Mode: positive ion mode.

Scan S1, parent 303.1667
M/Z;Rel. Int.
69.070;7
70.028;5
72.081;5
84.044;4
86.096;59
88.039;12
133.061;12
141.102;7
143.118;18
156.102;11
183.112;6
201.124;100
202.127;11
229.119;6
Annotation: Likely formula C12H22N4O5 ([M+H]+, ion C12H23N4O5+). Elutes at 173 s.
Peaks: 229.119: C10H17N2O4+ (loss of C2H6N2O); 201.124: C9H17N2O3+ (loss of C3H6N2O2); 183.112: C9H15N2O2+ (loss of C3H8N2O3); 156.102: C8H14NO2+ (loss of C4H9N3O3); 143.118: C7H15N2O+ (loss of C5H8N2O4); 141.102: C7H13N2O+ (loss of C5H10N2O4); 133.061: C4H9N2O3+ (loss of C8H14N2O2); 88.039: C3H6NO2+; 86.096: C5H12N+; 84.044: C4H6NO+; 72.081: C4H10N+; 69.070: C5H9+

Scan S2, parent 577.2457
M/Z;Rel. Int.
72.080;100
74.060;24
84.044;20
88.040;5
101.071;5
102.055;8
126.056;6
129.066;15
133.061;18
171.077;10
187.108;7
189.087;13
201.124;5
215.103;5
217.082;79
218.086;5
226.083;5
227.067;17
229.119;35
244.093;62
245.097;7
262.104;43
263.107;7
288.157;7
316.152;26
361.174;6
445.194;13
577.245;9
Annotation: Likely formula C22H36N6O12 ([M+H]+, ion C22H37N6O12+). Elutes at 174 s.
Ranked candidates for C22H36N6O12 [M+H]+: CC(C)C(NC(=O)C(CC(=O)O)NC(=O)C(N)C(C)O)C(=O)NC(CCC(=O)O)C(=O)NC(CC(N)=O)C(=O)O (in silico), p=10%; none of these, p=90%
Peaks: 577.245: C22H37N6O12+ precursor; 445.194: C18H29N4O9+ (loss of C4H8N2O3); 316.152: C13H22N3O6+; 262.104: C9H16N3O6+; 244.093: C9H14N3O5+; 227.067: C9H11N2O5+; 226.083: C9H12N3O4+; 217.082: C8H13N2O5+; 215.103: C9H15N2O4+; 201.124: C9H17N2O3+; 189.087: C7H13N2O4+; 187.108: C8H15N2O3+; 171.077: C7H11N2O3+; 133.061: C4H9N2O3+; 129.066: C5H9N2O2+; 126.056: C6H8NO2+; 102.055: C4H8NO2+; 101.071: C4H9N2O+; 88.040: C3H6NO2+; 84.044: C4H6NO+; 74.060: C3H8NO+; 72.080: C4H10N+

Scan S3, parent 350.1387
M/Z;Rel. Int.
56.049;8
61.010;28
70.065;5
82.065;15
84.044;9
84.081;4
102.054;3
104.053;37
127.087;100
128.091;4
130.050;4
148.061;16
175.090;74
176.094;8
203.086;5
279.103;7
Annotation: Likely formula C13H23N3O6S ([M+H]+, ion C13H24N3O6S+). Elutes at 174 s.
Ranked candidates for C13H23N3O6S [M+H]+: Ala-Met-Glu, CSCCC(NC(=O)C(C)N)C(=O)NC(CCC(=O)O)C(=O)O, p=44%; none of these, p=56%
Peaks: 203.086: C8H15N2O2S+ (loss of C5H9NO4); 175.090: C7H15N2OS+ (loss of C6H9NO5); 148.061: C5H10NO4+; 130.050: C5H8NO3+; 127.087: C6H11N2O+; 104.053: C4H10NS+; 84.044: C4H6NO+; 82.065: C5H8N+; 70.065: C4H8N+; 61.010: C2H5S+; 56.049: C3H6N+

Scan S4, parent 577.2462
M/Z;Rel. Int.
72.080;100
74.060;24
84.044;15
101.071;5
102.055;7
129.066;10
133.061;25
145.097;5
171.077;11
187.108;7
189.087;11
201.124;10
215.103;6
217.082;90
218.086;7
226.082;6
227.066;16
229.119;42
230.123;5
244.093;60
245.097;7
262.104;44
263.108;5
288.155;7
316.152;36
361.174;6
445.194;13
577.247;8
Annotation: Likely formula C22H36N6O12 ([M+H]+, ion C22H37N6O12+). Elutes at 174 s.
Ranked candidates for C22H36N6O12 [M+H]+: CC(C)C(NC(=O)C(CC(=O)O)NC(=O)C(N)C(C)O)C(=O)NC(CCC(=O)O)C(=O)NC(CC(N)=O)C(=O)O (in silico), p=10%; none of these, p=90%
Peaks: 577.247: C22H37N6O12+ precursor; 445.194: C18H29N4O9+ (loss of C4H8N2O3); 316.152: C15H24O7+•; 262.104: C9H16N3O6+; 244.093: C9H14N3O5+; 227.066: C9H11N2O5+; 226.082: C9H12N3O4+; 217.082: C8H13N2O5+; 201.124: C9H17N2O3+; 189.087: C7H13N2O4+; 187.108: C8H15N2O3+; 171.077: C7H11N2O3+; 145.097: C6H13N2O2+; 133.061: C4H9N2O3+; 129.066: C5H9N2O2+; 102.055: C4H8NO2+; 101.071: C4H9N2O+; 84.044: C4H6NO+; 74.060: C3H8NO+; 72.080: C4H10N+

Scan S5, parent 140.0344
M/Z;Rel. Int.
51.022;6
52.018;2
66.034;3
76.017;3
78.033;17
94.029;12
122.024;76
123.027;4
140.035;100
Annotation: C6H5NO3, seen as [M+H]+. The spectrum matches 6-hydroxynicotinate, OC(=O)c1ccc(O)nc1 (MSI level 2). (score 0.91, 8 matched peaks). Elutes at 174 s.
Peaks: 140.035: C6H6NO3+ precursor; 122.024: C6H4NO2+ (loss of H2O); 94.029: C5H4NO+ (loss of CH2O2); 78.033: C5H4N+ (loss of CH2O3); 66.034: C4H4N+ (loss of C2H2O3); 51.022: C4H3+ (loss of C2H3NO3)

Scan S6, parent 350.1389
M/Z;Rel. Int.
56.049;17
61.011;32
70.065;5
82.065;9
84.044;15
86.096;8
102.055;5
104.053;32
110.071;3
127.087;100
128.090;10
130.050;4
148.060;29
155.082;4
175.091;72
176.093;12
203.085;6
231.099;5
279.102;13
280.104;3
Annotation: Likely formula C13H23N3O6S ([M+H]+, ion C13H24N3O6S+). Elutes at 174 s.
Ranked candidates for C13H23N3O6S [M+H]+: Ala-Met-Glu, CSCCC(NC(=O)C(C)N)C(=O)NC(CCC(=O)O)C(=O)O, p=44%; none of these, p=56%
Peaks: 279.102: C10H19N2O5S+ (loss of C3H5NO); 203.085: C8H15N2O2S+ (loss of C5H9NO4); 175.091: C7H15N2OS+ (loss of C6H9NO5); 148.060: C5H10NO4+; 130.050: C5H8NO3+; 127.087: C6H11N2O+; 104.053: C4H10NS+; 102.055: C4H8NO2+; 86.096: C5H12N+; 84.044: C4H6NO+; 82.065: C5H8N+; 70.065: C4H8N+; 61.011: C2H5S+; 56.049: C3H6N+

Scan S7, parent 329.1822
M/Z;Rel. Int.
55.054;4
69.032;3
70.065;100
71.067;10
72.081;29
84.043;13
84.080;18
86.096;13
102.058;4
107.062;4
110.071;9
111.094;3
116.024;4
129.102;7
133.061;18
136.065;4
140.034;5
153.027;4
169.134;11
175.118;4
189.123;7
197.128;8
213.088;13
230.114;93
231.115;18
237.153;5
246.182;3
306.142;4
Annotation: Likely formula C14H24N4O5 ([M+H]+, ion C14H25N4O5+). Elutes at 175 s.
Ranked candidates for C14H24N4O5 [M+H]+: Val-Pro-Asn, CC(C)C(N)C(=O)N1CCCC1C(=O)NC(CC(N)=O)C(=O)O, p=59%; none of these, p=41%
Peaks: 230.114: C9H16N3O4+ (loss of C5H9NO); 213.088: C9H13N2O4+ (loss of C5H12N2O); 197.128: C10H17N2O2+ (loss of C4H8N2O3); 169.134: C9H17N2O+ (loss of C5H8N2O4); 140.034: C6H6NO3+ (loss of C8H19N3O2); 133.061: C4H9N2O3+ (loss of C10H16N2O2); 129.102: C6H13N2O+; 110.071: C5H8N3+; 86.096: C5H12N+; 84.080: C5H10N+; 72.081: C4H10N+; 70.065: C4H8N+; 55.054: C4H7+

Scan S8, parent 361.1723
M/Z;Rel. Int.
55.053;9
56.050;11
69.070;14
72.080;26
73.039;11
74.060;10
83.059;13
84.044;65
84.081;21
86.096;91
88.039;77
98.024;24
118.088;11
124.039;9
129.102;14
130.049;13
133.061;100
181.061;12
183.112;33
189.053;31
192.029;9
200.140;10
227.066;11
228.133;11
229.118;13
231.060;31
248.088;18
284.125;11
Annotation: Likely formula C14H24N4O7 ([M+H]+, ion C14H25N4O7+). Elutes at 175 s.
Peaks: 284.125: C12H18N3O5+ (loss of C2H7NO2); 248.088: C8H14N3O6+ (loss of C6H11NO); 229.118: C10H17N2O4+ (loss of C4H8N2O3); 227.066: C9H11N2O5+ (loss of C5H14N2O2); 200.140: C9H18N3O2+ (loss of C5H7NO5); 192.029: C9H6NO4+ (loss of C5H19N3O3); 189.053: C9H7N3O2+•; 181.061: C8H9N2O3+ (loss of C6H16N2O4); 133.061: C4H9N2O3+; 129.102: C6H13N2O+; 124.039: C6H6NO2+; 98.024: C4H4NO2+; 88.039: C3H6NO2+; 86.096: C5H12N+; 84.081: C5H10N+; 84.044: C4H6NO+; 74.060: C3H8NO+; 73.039: C2H5N2O+; 72.080: C4H10N+; 69.070: C5H9+; 56.050: C3H6N+; 55.053: C4H7+

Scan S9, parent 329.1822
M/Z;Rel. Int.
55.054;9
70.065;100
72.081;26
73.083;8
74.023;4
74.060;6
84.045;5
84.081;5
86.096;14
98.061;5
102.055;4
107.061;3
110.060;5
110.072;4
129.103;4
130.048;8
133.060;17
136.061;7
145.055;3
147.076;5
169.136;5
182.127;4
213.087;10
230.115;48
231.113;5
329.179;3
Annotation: Likely formula C14H24N4O5 ([M+H]+, ion C14H25N4O5+). Elutes at 175 s.
Ranked candidates for C14H24N4O5 [M+H]+: Val-Pro-Asn, CC(C)C(N)C(=O)N1CCCC1C(=O)NC(CC(N)=O)C(=O)O, p=59%; none of these, p=41%
Peaks: 329.179: C14H25N4O5+ precursor; 231.113: C13H15N2O2+ (loss of CH10N2O3); 230.115: C9H16N3O4+ (loss of C5H9NO); 213.087: C9H13N2O4+ (loss of C5H12N2O); 147.076: C5H11N2O3+ (loss of C9H14N2O2); 136.061: C4H10NO4+ (loss of C10H15N3O); 133.060: C4H9N2O3+ (loss of C10H16N2O2); 110.072: C5H8N3+; 110.060: C6H8NO+; 102.055: C4H8NO2+; 86.096: C5H12N+; 84.081: C5H10N+; 84.045: C4H6NO+; 74.060: C3H8NO+; 72.081: C4H10N+; 70.065: C4H8N+; 55.054: C4H7+

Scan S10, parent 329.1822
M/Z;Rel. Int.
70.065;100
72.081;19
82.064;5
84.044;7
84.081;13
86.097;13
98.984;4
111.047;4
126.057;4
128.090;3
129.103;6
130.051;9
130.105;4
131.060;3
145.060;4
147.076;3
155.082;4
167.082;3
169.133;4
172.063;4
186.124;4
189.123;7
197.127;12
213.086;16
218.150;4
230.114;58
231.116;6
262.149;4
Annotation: Likely formula C14H24N4O5 ([M+H]+, ion C14H25N4O5+). Elutes at 176 s.
Ranked candidates for C14H24N4O5 [M+H]+: Val-Pro-Asn, CC(C)C(N)C(=O)N1CCCC1C(=O)NC(CC(N)=O)C(=O)O, p=59%; none of these, p=41%
Peaks: 230.114: C9H16N3O4+ (loss of C5H9NO); 213.086: C9H13N2O4+ (loss of C5H12N2O); 189.123: C8H17N2O3+ (loss of C6H8N2O2); 169.133: C9H17N2O+ (loss of C5H8N2O4); 145.060: C5H9N2O3+ (loss of C9H16N2O2); 130.051: C5H8NO3+ (loss of C9H17N3O2); 129.103: C6H13N2O+; 86.097: C5H12N+; 84.081: C5H10N+; 84.044: C4H6NO+; 82.064: C5H8N+; 72.081: C4H10N+; 70.065: C4H8N+

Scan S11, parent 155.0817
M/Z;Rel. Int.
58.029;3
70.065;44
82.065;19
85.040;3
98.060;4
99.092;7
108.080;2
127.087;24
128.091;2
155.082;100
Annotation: Composition C7H11N2O2+; not identified further. May be an in-source fragment. Elutes at 177 s.
Peaks: 155.082: C7H11N2O2+ precursor; 127.087: C6H11N2O+ (loss of CO); 99.092: C5H11N2+ (loss of C2O2); 98.060: C5H8NO+ (loss of C2H3NO); 85.040: C3H5N2O+ (loss of C4H6O); 82.065: C5H8N+ (loss of C2H3NO2); 70.065: C4H8N+ (loss of C3H3NO2); 58.029: C2H4NO+ (loss of C5H7NO)

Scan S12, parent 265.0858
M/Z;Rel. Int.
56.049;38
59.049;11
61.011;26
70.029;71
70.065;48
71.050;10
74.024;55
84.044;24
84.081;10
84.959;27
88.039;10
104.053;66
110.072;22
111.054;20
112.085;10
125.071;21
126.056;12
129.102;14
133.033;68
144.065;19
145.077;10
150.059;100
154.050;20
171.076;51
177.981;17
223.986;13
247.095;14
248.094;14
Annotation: Likely formula C9H16N2O5S ([M+H]+, ion C9H17N2O5S+). Elutes at 178 s.
Ranked candidates for C9H16N2O5S [M+H]+: CSCCC(NC(=O)CC(N)C(=O)O)C(=O)O, p=45%; none of these, p=55%
Peaks: 177.981: C4H4NO5S+ (loss of C5H13N); 171.076: C7H11N2O3+ (loss of C2H6O2S); 154.050: C7H8NO3+ (loss of C2H9NO2S); 150.059: C5H12NO2S+ (loss of C4H5NO3); 145.077: C9H9N2+ (loss of H8O5S); 129.102: C6H13N2O+ (loss of C3H4O4S); 125.071: C6H9N2O+ (loss of C3H8O4S); 104.053: C4H10NS+ (loss of C5H7NO5); 88.039: C3H6NO2+ (loss of C6H11NO3S); 84.081: C5H10N+ (loss of C4H7NO5S); 84.044: C4H6NO+ (loss of C5H11NO4S); 74.024: C2H4NO2+ (loss of C7H13NO3S); 70.065: C4H8N+ (loss of C5H9NO5S); 70.029: C3H4NO+ (loss of C6H13NO4S); 61.011: C2H5S+; 59.049: C3H7O+; 56.049: C3H6N+

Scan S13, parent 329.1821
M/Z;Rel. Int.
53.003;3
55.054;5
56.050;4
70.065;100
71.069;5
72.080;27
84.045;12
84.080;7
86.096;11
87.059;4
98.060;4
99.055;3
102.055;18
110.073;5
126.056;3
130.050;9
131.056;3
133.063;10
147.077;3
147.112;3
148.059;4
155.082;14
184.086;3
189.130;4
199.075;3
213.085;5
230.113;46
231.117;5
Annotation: Likely formula C14H24N4O5 ([M+H]+, ion C14H25N4O5+). Elutes at 178 s.
Ranked candidates for C14H24N4O5 [M+H]+: Val-Pro-Asn, CC(C)C(N)C(=O)N1CCCC1C(=O)NC(CC(N)=O)C(=O)O, p=59%; none of these, p=41%
Peaks: 230.113: C9H16N3O4+ (loss of C5H9NO); 155.082: C7H11N2O2+ (loss of C7H14N2O3); 130.050: C5H8NO3+ (loss of C9H17N3O2); 102.055: C4H8NO2+; 86.096: C5H12N+; 84.080: C5H10N+; 84.045: C4H6NO+; 72.080: C4H10N+; 70.065: C4H8N+; 55.054: C4H7+

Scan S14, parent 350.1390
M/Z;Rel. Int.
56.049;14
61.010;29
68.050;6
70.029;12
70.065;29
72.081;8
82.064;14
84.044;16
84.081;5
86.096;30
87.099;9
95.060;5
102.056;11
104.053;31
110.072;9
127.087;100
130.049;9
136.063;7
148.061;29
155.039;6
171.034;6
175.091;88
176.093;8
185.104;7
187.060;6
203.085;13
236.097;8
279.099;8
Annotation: Likely formula C13H23N3O6S ([M+H]+, ion C13H24N3O6S+). Elutes at 178 s.
Ranked candidates for C13H23N3O6S [M+H]+: Ala-Met-Glu, CSCCC(NC(=O)C(C)N)C(=O)NC(CCC(=O)O)C(=O)O, p=44%; none of these, p=56%
Peaks: 203.085: C8H15N2O2S+ (loss of C5H9NO4); 187.060: C8H11O5+ (loss of C5H13N3OS); 175.091: C7H15N2OS+ (loss of C6H9NO5); 148.061: C5H10NO4+; 130.049: C5H8NO3+; 127.087: C6H11N2O+; 110.072: C5H8N3+; 104.053: C4H10NS+; 102.056: C4H8NO2+; 95.060: C5H7N2+; 86.096: C5H12N+; 84.081: C5H10N+; 84.044: C4H6NO+; 72.081: C4H10N+; 70.065: C4H8N+; 70.029: C3H4NO+; 68.050: C4H6N+; 61.010: C2H5S+; 56.049: C3H6N+

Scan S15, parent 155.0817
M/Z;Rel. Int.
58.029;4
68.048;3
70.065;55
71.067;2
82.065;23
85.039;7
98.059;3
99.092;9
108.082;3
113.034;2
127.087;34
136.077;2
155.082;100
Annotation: Composition C7H11N2O2+; not identified further. May be an in-source fragment. Elutes at 178 s.
Peaks: 155.082: C7H11N2O2+ precursor; 127.087: C6H11N2O+ (loss of CO); 99.092: C5H11N2+ (loss of C2O2); 98.059: C5H8NO+ (loss of C2H3NO); 85.039: C3H5N2O+ (loss of C4H6O); 82.065: C5H8N+ (loss of C2H3NO2); 70.065: C4H8N+ (loss of C3H3NO2); 58.029: C2H4NO+ (loss of C5H7NO)

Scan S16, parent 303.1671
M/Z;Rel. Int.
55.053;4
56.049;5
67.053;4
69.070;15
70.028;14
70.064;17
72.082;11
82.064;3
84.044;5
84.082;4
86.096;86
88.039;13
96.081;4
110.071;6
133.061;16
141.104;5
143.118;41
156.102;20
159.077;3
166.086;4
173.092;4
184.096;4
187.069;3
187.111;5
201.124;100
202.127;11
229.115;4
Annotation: Likely formula C12H22N4O5 ([M+H]+, ion C12H23N4O5+). Elutes at 178 s.
Ranked candidates for C12H22N4O5 [M+H]+: Gly-Leu-Asn, CC(C)CC(NC(=O)CN)C(=O)NC(CC(N)=O)C(=O)O, p=11%; none of these, p=89%
Peaks: 201.124: C9H17N2O3+ (loss of C3H6N2O2); 184.096: C9H14NO3+ (loss of C3H9N3O2); 156.102: C8H14NO2+ (loss of C4H9N3O3); 143.118: C7H15N2O+ (loss of C5H8N2O4); 133.061: C4H9N2O3+ (loss of C8H14N2O2); 110.071: C5H8N3+ (loss of C7H15NO5); 96.081: C6H10N+; 88.039: C3H6NO2+; 86.096: C5H12N+; 84.044: C4H6NO+; 72.082: C4H10N+; 70.064: C4H8N+; 70.028: C3H4NO+; 69.070: C5H9+; 56.049: C3H6N+

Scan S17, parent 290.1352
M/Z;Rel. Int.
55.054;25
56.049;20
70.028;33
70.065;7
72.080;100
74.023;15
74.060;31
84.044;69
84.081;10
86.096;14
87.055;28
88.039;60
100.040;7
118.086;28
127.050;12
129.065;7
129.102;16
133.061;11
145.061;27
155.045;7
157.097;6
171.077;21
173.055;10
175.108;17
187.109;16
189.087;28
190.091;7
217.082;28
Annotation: Likely formula C11H19N3O6 ([M+H]+, ion C11H20N3O6+). Elutes at 178 s.
Peaks: 217.082: C8H13N2O5+ (loss of C3H7NO); 189.087: C7H13N2O4+ (loss of C4H7NO2); 187.109: C8H15N2O3+ (loss of C3H5NO3); 175.108: C7H15N2O3+ (loss of C4H5NO3); 173.055: C6H9N2O4+ (loss of C5H11NO2); 171.077: C7H11N2O3+ (loss of C4H9NO3); 157.097: C7H13N2O2+ (loss of C4H7NO4); 155.045: C6H7N2O3+ (loss of C5H13NO3); 145.061: C5H9N2O3+ (loss of C6H11NO3); 133.061: C4H9N2O3+ (loss of C7H11NO3); 129.102: C6H13N2O+ (loss of C5H7NO5); 127.050: C5H7N2O2+ (loss of C6H13NO4); 118.086: C5H12NO2+ (loss of C6H8N2O4); 100.040: C4H6NO2+ (loss of C7H14N2O4); 88.039: C3H6NO2+; 87.055: C3H7N2O+; 86.096: C5H12N+; 84.081: C5H10N+; 84.044: C4H6NO+; 74.060: C3H8NO+; 74.023: C2H4NO2+; 72.080: C4H10N+; 70.065: C4H8N+; 70.028: C3H4NO+; 56.049: C3H6N+; 55.054: C4H7+

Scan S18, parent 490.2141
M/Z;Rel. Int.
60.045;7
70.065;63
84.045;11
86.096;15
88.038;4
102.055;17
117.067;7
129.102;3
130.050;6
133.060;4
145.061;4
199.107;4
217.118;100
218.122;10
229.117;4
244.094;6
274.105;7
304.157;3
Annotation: Likely formula C19H31N5O10 ([M+H]+, ion C19H32N5O10+). Elutes at 179 s.
Peaks: 217.118: C9H17N2O4+; 199.107: C9H15N2O3+; 145.061: C5H9N2O3+; 130.050: C5H8NO3+; 102.055: C4H8NO2+; 86.096: C5H12N+; 84.045: C4H6NO+; 70.065: C4H8N+; 60.045: C2H6NO+

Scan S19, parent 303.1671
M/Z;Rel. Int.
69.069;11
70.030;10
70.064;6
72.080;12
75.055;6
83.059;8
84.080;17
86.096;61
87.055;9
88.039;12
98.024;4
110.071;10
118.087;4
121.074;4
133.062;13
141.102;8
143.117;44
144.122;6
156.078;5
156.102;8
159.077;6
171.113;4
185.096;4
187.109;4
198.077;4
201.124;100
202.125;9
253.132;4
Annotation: Likely formula C12H22N4O5 ([M+H]+, ion C12H23N4O5+). Elutes at 179 s.
Peaks: 201.124: C9H17N2O3+ (loss of C3H6N2O2); 187.109: C8H15N2O3+ (loss of C4H8N2O2); 171.113: C8H15N2O2+ (loss of C4H8N2O3); 159.077: C6H11N2O3+ (loss of C6H12N2O2); 156.102: C8H14NO2+ (loss of C4H9N3O3); 143.117: C7H15N2O+ (loss of C5H8N2O4); 141.102: C7H13N2O+ (loss of C5H10N2O4); 118.087: C5H12NO2+ (loss of C7H11N3O3); 110.071: C5H8N3+ (loss of C7H15NO5); 88.039: C3H6NO2+; 87.055: C3H7N2O+; 86.096: C5H12N+; 84.080: C5H10N+; 75.055: C2H7N2O+; 72.080: C4H10N+; 70.064: C4H8N+; 70.030: C3H4NO+; 69.069: C5H9+

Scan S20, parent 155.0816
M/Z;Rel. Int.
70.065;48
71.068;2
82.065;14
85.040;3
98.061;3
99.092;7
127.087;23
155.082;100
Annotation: Composition C7H11N2O2+; not identified further. Likely class: Carboxylic acids and derivatives. May be an in-source fragment. Elutes at 179 s.
Peaks: 155.082: C7H11N2O2+ precursor; 127.087: C6H11N2O+ (loss of CO); 99.092: C5H11N2+ (loss of C2O2); 98.061: C5H8NO+ (loss of C2H3NO); 85.040: C3H5N2O+ (loss of C4H6O); 82.065: C5H8N+ (loss of C2H3NO2); 70.065: C4H8N+ (loss of C3H3NO2)

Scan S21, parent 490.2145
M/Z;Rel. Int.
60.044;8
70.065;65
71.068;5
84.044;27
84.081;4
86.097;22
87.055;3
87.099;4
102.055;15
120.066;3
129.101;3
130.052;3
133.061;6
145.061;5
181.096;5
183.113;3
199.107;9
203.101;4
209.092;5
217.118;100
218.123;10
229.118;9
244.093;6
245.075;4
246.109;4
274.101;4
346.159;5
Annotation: Likely formula C19H31N5O10 ([M+H]+, ion C19H32N5O10+). Likely class: Polypeptides. Elutes at 179 s.
Peaks: 244.093: C9H14N3O5+; 229.118: C10H17N2O4+; 217.118: C9H17N2O4+; 209.092: C10H13N2O3+; 145.061: C5H9N2O3+; 133.061: C4H9N2O3+; 102.055: C4H8NO2+; 86.097: C5H12N+; 84.081: C5H10N+; 84.044: C4H6NO+; 70.065: C4H8N+; 60.044: C2H6NO+

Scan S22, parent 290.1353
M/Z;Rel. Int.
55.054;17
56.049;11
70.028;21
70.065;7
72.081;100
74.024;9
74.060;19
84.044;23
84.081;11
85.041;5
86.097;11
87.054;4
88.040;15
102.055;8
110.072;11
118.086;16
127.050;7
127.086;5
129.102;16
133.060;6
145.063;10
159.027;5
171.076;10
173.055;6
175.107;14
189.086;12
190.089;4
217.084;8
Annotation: Likely formula C11H19N3O6 ([M+H]+, ion C11H20N3O6+). Elutes at 179 s.
Peaks: 175.107: C7H15N2O3+ (loss of C4H5NO3); 173.055: C6H9N2O4+ (loss of C5H11NO2); 171.076: C7H11N2O3+ (loss of C4H9NO3); 145.063: C8H7N3+•; 133.060: C4H9N2O3+ (loss of C7H11NO3); 129.102: C6H13N2O+ (loss of C5H7NO5); 127.086: C6H11N2O+ (loss of C5H9NO5); 127.050: C5H7N2O2+ (loss of C6H13NO4); 118.086: C5H12NO2+ (loss of C6H8N2O4); 110.072: C5H8N3+ (loss of C6H12O6); 102.055: C4H8NO2+ (loss of C7H12N2O4); 88.040: C3H6NO2+; 86.097: C5H12N+; 84.081: C5H10N+; 84.044: C4H6NO+; 74.060: C3H8NO+; 74.024: C2H4NO2+; 72.081: C4H10N+; 70.065: C4H8N+; 70.028: C3H4NO+; 56.049: C3H6N+; 55.054: C4H7+

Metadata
Organism: Pseudomonas aeruginosa
Mass spectrometer: timsTOF Pro
Study design: Clinical Pseudomonas aeruginosa isolates were grown in LB medium under standard conditions and their cell-pellet metabolomes profiled by untargeted LC-MS. Strains were grouped by virulence (Galleria mellonella model) and biofilm phenotype to find metabolites that distinguish virulent from avirulent strains.
Run details: time: grown to OD600 about 2; strain: isolate CH4528; extract: methanol; method: reversed-phase C18 LC-MS, ESI positive, timsTOF Pro; medium: LB medium; material: bacterial cell pellet
Title: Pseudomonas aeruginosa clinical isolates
